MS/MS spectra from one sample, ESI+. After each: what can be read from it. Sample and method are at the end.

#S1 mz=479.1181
strong (>30%): 317.0652 [C16H13O7+ (loss of C6H10O5)]
medium (5-30%): 302.0418 [C15H10O7+•] 153.0181 [C7H5O4+] 85.0289 [C4H5O2+]
weak (<5%): 61.0292 [C2H5O2+] 274.0468 285.0392 [C15H9O6+ (loss of C7H14O6)]
-> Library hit: Isorhamnetin-3-O-glucoside; C22H22O12; [M+H]+; COc1cc(-c2oc3cc(O)cc(O)c3c(=O)c2OC2OC(CO)C(O)C(O)C2O)ccc1O. Regioisomers cannot be ruled out by MS2. Energy setting: 27.5.

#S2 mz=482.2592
strong (>30%): 285.1693 [C15H25O5+ (loss of C6H15NO6)] 267.1589 147.1168 [C11H15+] 81.0705 [C6H9+] 97.0651 [C6H9O+]
medium (5-30%): 228.1743 [C16H22N+] 165.1273 [C11H17O+] 105.0701 [C8H9+] 123.1169 [C9H15+] 119.0855 [C9H11+] 167.0702 [C9H11O3+] 123.0441 [C7H7O2+] 91.0548 [C7H7+] 67.0550 [C5H7+] 383.1464 69.0707 [C5H9+] 121.1013 [C9H13+] 70.0658 79.0550 [C6H7+] 454.1506 95.0859 [C7H11+] 153.0541 [C8H9O3+] 93.0703 [C7H9+] 109.0650 [C7H9O+] 429.1537 107.0859 [C8H11+] 229.1440 [C12H21O4+] 95.0495 [C6H7O+] 57.0344 [C3H5O+] 55.0550 [C4H7+] 83.0496 [C5H7O+] 303.1215 452.0681
weak (<5%): 149.0598 [C9H9O2+] 212.1425 [C15H18N+] 183.1375 [C11H19O2+]
-> The ion is C21H40NO11+. Energy setting: 27.5.

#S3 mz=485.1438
strong (>30%): 123.0442 [C7H7O2+] 137.0596 [C8H9O2+] 245.0805 [C14H13O4+] 381.1329 [C22H21O6+ (loss of C3H4O4)] 149.0596 [C9H9O2+]
medium (5-30%): 231.0651 [C13H11O4+] 259.0962 [C15H15O4+] 163.0757 [C10H11O2+] 177.0542 [C10H9O3+] 175.0751 [C11H11O2+] 189.0545 [C11H9O3+] 81.0704 [C6H9+] 161.0597 [C10H9O2+] 160.0517 217.0853 [C13H13O3+] 203.0703 [C12H11O3+] 349.0919 [C17H17O8+ (loss of C8H8O2)] 121.0649 [C8H9O+] 404.1775 68.9978 [C3HO2+] 95.0495 [C6H7O+] 79.0549 [C6H7+] 189.0909 [C12H13O2+] 97.0288 [C5H5O2+] 85.0289 [C4H5O2+] 335.0757 [C16H15O8+ (loss of C9H10O2)] 185.0599 [C12H9O2+] 91.0547 [C7H7+] 147.0437 [C9H7O2+] 363.1236 [C22H19O5+ (loss of C3H6O5)] 386.1706 173.0601 [C11H9O2+] 81.0341 [C5H5O+] 227.0703 [C14H11O3+]
weak (<5%): 67.0548 [C5H7+] 103.0546 [C8H7+]
-> The ion is C25H25O10+. Energy setting: 27.5.

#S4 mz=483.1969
strong (>30%): 303.1335 [C16H19N2O4+ (loss of C6H12O6)] 285.1230 [C16H17N2O3+ (loss of C6H14O7)] 267.1125
medium (5-30%): 239.1178 [C15H15N2O+] 206.0836 [C14H10N2+•] 321.1439 [C16H21N2O5+ (loss of C6H10O5)] 85.0290 [C4H5O2+] 211.1225 [C14H15N2+] 224.0937 [C14H12N2O+•] 221.1076 [C15H13N2+] 196.0993 223.0861 [C14H11N2O+] 69.0343 [C4H5O+] 257.1281 [C15H17N2O2+] 189.1021 [C11H13N2O+] 272.1155 238.1103
weak (<5%): 227.0821 [C13H11N2O2+] 173.0707 [C10H9N2O+] 97.0287 [C5H5O2+] 197.1070 [C13H13N2+] 244.1194 275.1386 [C15H19N2O3+] 220.0997 290.1254 241.0971
-> Ion C22H31N2O10+, likely [M+H]+ of C22H30N2O10; structure open. Energy setting: 27.5.

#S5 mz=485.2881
strong (>30%): 133.1011 [C10H13+] 91.0547 [C7H7+]
medium (5-30%): 105.0701 [C8H9+] 313.2734
weak (<5%): 104.0624
-> Level 3: C29H40O6 | [M+H]+ | CCCc1ccc(C2OC(C(O)CO)C3OC(c4ccc(CCC)cc4)OC(CCC)C3O2)cc1 or isomer. Belongs to Benzene and substituted derivatives. Energy setting: 27.5.

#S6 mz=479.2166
strong (>30%): 74.0607 [C3H8NO+] 233.1494 [C10H21N2O4+] 104.0532 [C4H10NS+] 56.0503 [C3H6N+] 61.0114 [C2H5S+] 247.0745 317.0650 215.1389 [C10H19N2O3+] 86.0969 [C5H12N+] 348.1219 [C13H22N3O6S+ (loss of C6H13NO2)] 132.1019 [C6H14NO2+]
medium (5-30%): 126.0551 [C6H8NO2+] 201.0693 174.0580 [C7H12NO2S+] 217.0817 [C8H13N2O5+] 144.0654 [C6H10NO3+] 330.1660 [C14H24N3O6+ (loss of C5H11NO2S)] 219.0797 187.1442 [C9H19N2O2+] 461.2076 [C19H33N4O7S+ (loss of H2O)] 58.0658 [C3H8N+] 84.0450 [C4H6NO+] 189.0868 [C7H13N2O4+] 108.0447 [C6H6NO+] 153.0180 [C7H5O4+] 156.0471 [C7H10NOS+] 257.0436 171.0765 [C7H11N2O3+] 330.1101 88.0399 [C3H6NO2+] 110.0603 [C6H8NO+] 197.1284 [C10H17N2O2+] 81.0452 [C4H5N2+] 191.1427 [C13H19O+] 127.0501 [C5H7N2O2+] 443.1953 [C19H31N4O6S+ (loss of 2 H2O)]
-> Ion C19H35N4O8S+, likely [M+H]+ of C19H34N4O8S; structure open. Energy setting: 27.5.
Ranked candidates for C19H34N4O8S [M+H]+: CSCCC(N)C(=O)NC(CC(=O)O)C(=O)NC(C(=O)NC(CC(C)C)C(=O)O)C(C)O (in silico) (13%) | CCC(C)C(NC(=O)C(NC(=O)C(CC(=O)O)NC(=O)C(N)CCSC)C(C)O)C(=O)O (in silico) (4%) | something else (83%)

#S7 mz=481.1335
strong (>30%): 137.0596 [C8H9O2+] 195.0286 [C9H7O5+]
medium (5-30%): 165.0181 [C8H5O4+] 343.0806 [C18H15O7+ (loss of C4H10O5)] 315.0853 [C17H15O6+ (loss of C5H10O6)] 219.0284 [C11H7O5+] 331.0804 [C17H15O7+ (loss of C5H10O5)] 339.0872 [C19H15O6+ (loss of C3H10O6)] 177.0182 [C9H5O4+] 183.0291 [C8H7O5+] 361.0921 [C18H17O8+ (loss of C4H8O4)] 191.0337 [C10H7O4+] 233.0432 85.0290 231.0284 [C12H7O5+] 121.0283 [C7H5O2+] 367.0808 [C20H15O7+ (loss of C2H10O5)] 385.0917 [C20H17O8+ (loss of C2H8O4)] 161.0227 [C9H5O3+] 261.0386 [C13H9O6+] 325.0706 381.0960 [C21H17O7+ (loss of CH8O5)] 173.0233 269.0802 [C16H13O4+] 122.0361 397.0903 [C21H17O8+ (loss of CH8O4)] 311.0909 [C18H15O5+ (loss of C4H10O7)] 427.1028 [C22H19O9+ (loss of 3 H2O)] 163.0388 [C9H7O3+] 249.0391 [C12H9O6+]
weak (<5%): 445.1125 [C22H21O10+ (loss of 2 H2O)] 409.0914 [C22H17O8+ (loss of H8O4)] 135.0445 [C8H7O2+] 189.0187 297.0756 [C17H13O5+ (loss of C5H12O7)] 287.0919 [C16H15O5+ (loss of C6H10O7)]
-> Level 3: related to the [M+H]+ ion of Ulmoside A, O=C1c2c(cc(O)c(C3OC(CO)C(O)C(O)C3O)c2O)OC(c2ccc(O)c(O)c2)C1O, with +CH2 (+14.0157 Da). So [M+H]+ of C22H24O12. Likely change: one more CH2 (methylated form or homolog). The link is tentative. Energy setting: 27.5.

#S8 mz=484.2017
strong (>30%): 155.0701 [C8H11O3+] 173.0807 [C8H13O4+] 95.0496 [C6H7O+] 141.0545 [C7H9O3+]
medium (5-30%): 85.0653 [C5H9O+] 115.0391 [C5H7O3+] 97.0288 [C5H5O2+] 133.0496 [C5H9O4+] 69.0342 [C4H5O+] 85.0290 [C4H5O2+] 127.0754 [C7H11O2+] 87.0445 [C4H7O2+] 67.0549 [C5H7+] 57.0343 [C3H5O+] 466.1684 150.0760 [C5H12NO4+]
weak (<5%): 113.0599 [C6H9O2+] 167.0701 [C9H11O3+] 71.0498 [C4H7O+] 70.9525
-> Ion C19H34NO13+, likely [M+NH4]+ of C19H30O13; structure open. Energy setting: 27.5.

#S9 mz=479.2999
strong (>30%): 81.0704 [C6H9+] 67.0549 [C5H7+] 93.0703 [C7H9+] 479.3006 [C27H43O7+ (precursor)] 147.1167 [C11H15+] 79.0548 [C6H7+] 91.0547 [C7H7+]
medium (5-30%): 105.0702 [C8H9+] 107.0858 [C8H11+] 267.1585 [C15H23O4+] 95.0859 [C7H11+] 165.1273 [C11H17O+] 119.0855 [C9H11+] 121.1012 [C9H13+] 149.1324 [C11H17+] 69.0706 [C5H9+] 55.0550 [C4H7+] 123.1169 [C9H15+] 83.0861 [C6H11+] 159.1169 [C12H15+] 97.0652 [C6H9O+] 83.0497 [C5H7O+] 95.0496 [C6H7O+] 131.0857 [C10H11+] 81.0340 [C5H5O+] 195.1380 [C12H19O2+] 117.0698 [C9H9+] 111.0809 [C7H11O+] 85.0652 [C5H9O+] 211.1323 [C12H19O3+] 109.0651 [C7H9O+] 70.0188 57.0343 [C3H5O+] 193.1225 [C12H17O2+]
weak (<5%): 229.1433 [C12H21O4+] 133.1012 [C10H13+]
-> The ion is C27H43O7+. Energy setting: 27.5.

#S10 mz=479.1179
strong (>30%): 317.0652 [C16H13O7+ (loss of C6H10O5)]
medium (5-30%): 302.0419 [C15H10O7+•] 153.0181 [C7H5O4+] 61.0292 85.0290 [C4H5O2+]
weak (<5%): 285.0385 [C15H9O6+ (loss of C7H14O6)] 274.0468 229.0491 [C13H9O4+] 97.0288 [C5H5O2+] 91.0396
-> Putatively Isorhamnetin-3-O-glucoside (C22H22O12, [M+H]+): o1c(-c2ccc(O)c(OC)c2)c(OC2OC(CO)C(O)C(O)C2O)c(=O)c2c(O)cc(O)cc12 No standard was run, so an isomer is possible. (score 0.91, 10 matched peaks). Energy setting: 27.5.

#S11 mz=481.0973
strong (>30%): 319.0445 [C15H11O8+ (loss of C6H10O5)]
medium (5-30%): 137.0232 [C7H5O3+] 273.0390 [C14H9O6+] 301.0339 [C15H9O7+ (loss of C6H12O6)] 85.0290 [C4H5O2+] 61.0291 [C2H5O2+]
weak (<5%): 137.0593 169.0130 245.0445 [C13H9O5+] 153.0179 [C7H5O4+] 97.0288 [C5H5O2+] 191.0338 320.0485 91.0393 [C3H7O3+]
-> Level 3: C21H20O13 | [M+H]+ | Myricetin-3-O-galactoside or isomer | O=c1c(OC2OC(CO)C(O)C(O)C2O)c(-c2cc(O)c(O)c(O)c2)oc2cc(O)cc(O)c12 Alternative with the same formula: Gossypin (O=c1c(O)c(-c2ccc(O)c(O)c2)oc2c(OC3OC(CO)C(O)C(O)C3O)c(O)cc(O)c12). Compound class: Phenylpropanoids and polyketides / Flavonoids. Energy setting: 27.5.

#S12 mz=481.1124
strong (>30%): 481.1125 [C25H21O10+ (precursor)] 405.0600 [C22H13O8+ (loss of C3H8O2)]
medium (5-30%): 453.1178 [C24H21O9+ (loss of CO)] 433.0555 [C23H13O9+ (loss of C2H8O)] 377.0651 [C21H13O7+ (loss of C4H8O3)] 435.1071 [C24H19O8+ (loss of CH2O2)] 245.0440 [C13H9O5+] 463.1014 [C25H19O9+ (loss of H2O)]
weak (<5%): 229.0497 [C13H9O4+] 178.0620 151.0755 [C9H11O2+] 179.0699 [C10H11O3+] 293.0446 [C17H9O5+ (loss of C8H12O5)] 213.0539 [C13H9O3+] 419.0763 [C23H15O8+ (loss of C2H6O2)] 167.0704 [C9H11O3+] 194.0936 205.0494 [C11H9O4+] 420.0842 163.0391 [C9H7O3+] 306.0515 107.0496 [C7H7O+] 177.0547 [C10H9O3+] 403.0871 241.0493 375.0487 135.0438 359.0541 195.0655 362.0417 406.0633
-> Formula only (level 4): ion C25H21O10+; adduct uncertain. Energy setting: 27.5.

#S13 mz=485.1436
strong (>30%): 123.0441 [C7H7O2+] 137.0595 [C8H9O2+] 245.0806 [C14H13O4+] 381.1329 [C22H21O6+ (loss of C3H4O4)] 149.0596 [C9H9O2+]
medium (5-30%): 231.0649 [C13H11O4+] 259.0963 [C15H15O4+] 163.0752 [C10H11O2+] 175.0754 [C11H11O2+] 189.0544 [C11H9O3+] 217.0855 [C13H13O3+] 161.0595 [C10H9O2+] 160.0518 121.0649 [C8H9O+] 68.9978 [C3HO2+] 349.0908 [C17H17O8+ (loss of C8H8O2)] 485.1425 [C25H25O10+ (precursor)] 95.0496 [C6H7O+] 363.1219 [C22H19O5+ (loss of C3H6O5)] 81.0704 [C6H9+] 203.0699 [C12H11O3+] 185.0595 [C12H9O2+] 227.0702 [C14H11O3+] 109.0650 [C7H9O+] 335.0745 189.0907 [C12H13O2+]
weak (<5%): 91.0546 [C7H7+] 177.0544 [C10H9O3+] 85.0290 [C4H5O2+] 215.0699 [C13H11O3+] 174.0674 79.0548 [C6H7+] 285.1122 [C17H17O4+] 173.0595 [C11H9O2+] 199.0755 [C13H11O2+] 187.0753 [C12H11O2+]
-> The ion is C25H25O10+. Energy setting: 27.5.

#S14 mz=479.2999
strong (>30%): 81.0704 [C6H9+] 67.0549 [C5H7+] 93.0703 [C7H9+] 479.3006 [C27H43O7+ (precursor)] 147.1167 [C11H15+] 79.0548 [C6H7+] 91.0547 [C7H7+]
medium (5-30%): 105.0702 [C8H9+] 107.0858 [C8H11+] 267.1585 [C15H23O4+] 95.0859 [C7H11+] 165.1273 [C11H17O+] 119.0855 [C9H11+] 121.1012 [C9H13+] 149.1324 [C11H17+] 69.0706 [C5H9+] 55.0550 [C4H7+] 123.1169 [C9H15+] 83.0861 [C6H11+] 159.1169 [C12H15+] 97.0652 [C6H9O+] 83.0497 [C5H7O+] 95.0496 [C6H7O+] 131.0857 [C10H11+] 81.0340 [C5H5O+] 195.1380 [C12H19O2+] 117.0698 [C9H9+] 111.0809 [C7H11O+] 85.0652 [C5H9O+] 211.1323 [C12H19O3+] 109.0651 [C7H9O+] 70.0188 57.0343 [C3H5O+] 193.1225 [C12H17O2+]
weak (<5%): 229.1433 [C12H21O4+] 133.1012 [C10H13+]
-> The ion is C27H43O7+. Energy setting: 27.5.

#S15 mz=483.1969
strong (>30%): 303.1339 [C16H19N2O4+ (loss of C6H12O6)] 321.1441 [C16H21N2O5+ (loss of C6H10O5)] 173.0708 [C10H9N2O+] 285.1230 [C16H17N2O3+ (loss of C6H14O7)]
medium (5-30%): 267.1126 257.1283 [C15H17N2O2+] 275.1385 [C15H19N2O3+] 85.0289 [C4H5O2+] 239.1177 [C15H15N2O+] 244.1209 [C14H16N2O2+•] 203.1179 [C12H15N2O+] 145.0762 [C9H9N2+] 189.1019 [C11H13N2O+] 69.0342 [C4H5O+] 146.0598 [C9H8NO+] 290.1265 174.0790 206.0841 97.0289 [C5H5O2+] 202.1090 211.1232 [C14H15N2+] 483.1979 [C22H31N2O10+ (precursor)] 122.0603 [C7H8NO+]
weak (<5%): 118.0653 [C8H8N+] 229.1333 [C14H17N2O+] 221.1069 [C15H13N2+] 81.0341 [C5H5O+] 112.0760 [C6H10NO+] 196.0995 94.0656 [C6H8N+] 108.0810 [C7H10N+] 146.0836 127.0393 262.1312 238.1108 224.0948
-> Ion C22H31N2O10+, likely [M+H]+ of C22H30N2O10; structure open. Energy setting: 27.5.

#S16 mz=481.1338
strong (>30%): 137.0596 [C8H9O2+] 195.0287 [C9H7O5+]
medium (5-30%): 165.0180 [C8H5O4+] 219.0288 [C11H7O5+] 183.0287 [C8H7O5+] 315.0867 [C17H15O6+ (loss of C5H10O6)] 331.0810 [C17H15O7+ (loss of C5H10O5)] 343.0810 [C18H15O7+ (loss of C4H10O5)] 177.0183 [C9H5O4+] 121.0285 [C7H5O2+] 339.0858 [C19H15O6+ (loss of C3H10O6)] 233.0443 [C12H9O5+] 191.0339 [C10H7O4+] 397.0924 [C21H17O8+ (loss of CH8O4)] 269.0806 [C16H13O4+] 85.0288 231.0285 [C12H7O5+] 249.0390 [C12H9O6+] 173.0232 287.0905 [C16H15O5+ (loss of C6H10O7)] 261.0381 385.0890 161.0237 [C9H5O3+] 297.0768 367.0813 [C20H15O7+ (loss of C2H10O5)] 325.0695 463.1694 313.0708 [C17H13O6+ (loss of C5H12O6)] 381.0963 [C21H17O7+ (loss of CH8O5)] 409.0916 [C22H17O8+ (loss of H8O4)] 139.0391 [C7H7O3+] 135.0441 [C8H7O2+] 311.0917 [C18H15O5+ (loss of C4H10O7)] 361.0923 [C18H17O8+ (loss of C4H8O4)]
weak (<5%): 103.0392 163.0390 [C9H7O3+]
-> Level 3: related to the [M+H]+ ion of Ulmoside A, O=C1c2c(cc(O)c(C3OC(CO)C(O)C(O)C3O)c2O)OC(c2ccc(O)c(O)c2)C1O, with +CH2 (+14.0157 Da). Ion C22H25O12+, neutral C22H24O12. Likely change: one more CH2 (methylated form or homolog). The formula is firmer than the structure. Energy setting: 27.5.

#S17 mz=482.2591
strong (>30%): 285.1691 [C15H25O5+ (loss of C6H15NO6)] 81.0341 [C5H5O+]
medium (5-30%): 193.1224 [C12H17O2+] 211.1322 [C12H19O3+] 91.0548 [C7H7+] 95.0495 [C6H7O+] 81.0702 [C6H9+] 85.0289 [C4H5O2+] 67.0549 [C5H7+] 79.0551 [C6H7+] 83.0859 [C6H11+] 83.0496 [C5H7O+] 267.1590 105.0701 [C8H9+] 57.0341 [C3H5O+] 147.1164 [C11H15+] 93.0703 [C7H9+] 464.2048 157.1010 [C12H13+] 175.1117 [C12H15O+] 119.0856 [C9H11+] 111.0804 [C7H11O+] 129.0697 [C10H9+] 109.0650 [C7H9O+] 131.0853 [C10H11+] 95.0860 [C7H11+] 70.0658 133.1010 [C10H13+]
weak (<5%): 97.0286 [C5H5O2+] 107.0855 [C8H11+] 137.0595 [C8H9O2+] 392.2206 55.0550 [C4H7+] 329.0290 147.0443 286.1754
-> Ion C21H40NO11+, likely [M+NH4]+ of C21H36O11; structure open. Energy setting: 27.5.

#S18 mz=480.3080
strong (>30%): 339.2891 [C21H39O3+ (loss of C2H8NO4P)]
medium (5-30%): 69.0706 [C5H9+] 83.0861 [C6H11+] 55.0551 [C4H7+] 95.0860 [C7H11+] 67.0550 [C5H7+] 81.0704 [C6H9+] 93.0703 [C7H9+] 97.1015 [C7H13+] 57.0343 [C3H5O+] 121.1015 [C9H13+] 308.2950 [C20H38NO+ (loss of C3H9O6P)] 135.1166 [C10H15+]
weak (<5%): 79.0550 [C6H7+] 109.1015 [C8H13+] 57.0708 [C4H9+] 107.0856 [C8H11+] 340.2924 97.0651
-> Level 3: LPE 18:1 | C23H46NO7P | [M+H]+. Energy setting: 27.5.
